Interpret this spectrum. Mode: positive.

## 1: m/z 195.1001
193.125	4
178.092	9
177.125	4
177.090	12	C11H13O2+ (H2O lost)
170.969	4
147.114	4
138.987	5
137.095	5	C9H13O+ (C2H2O2 lost)
133.099	4
131.085	4
124.046	4
123.043	28	C7H7O2+ (C4H8O lost)
121.096	5
107.040	4
106.037	11
105.032	100	C7H5O+ (C4H10O2 lost)
What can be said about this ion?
The ion is C11H15O3+. Another ion of the same compound would help confirm this. Retention 4.5 min.

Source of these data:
Organism: Homo sapiens
MS platform: maXis
Preparation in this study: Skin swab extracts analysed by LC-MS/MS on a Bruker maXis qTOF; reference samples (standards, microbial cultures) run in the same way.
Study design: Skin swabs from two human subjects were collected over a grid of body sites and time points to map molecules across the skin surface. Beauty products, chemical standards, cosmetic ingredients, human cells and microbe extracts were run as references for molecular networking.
Material: skin swab
Dataset: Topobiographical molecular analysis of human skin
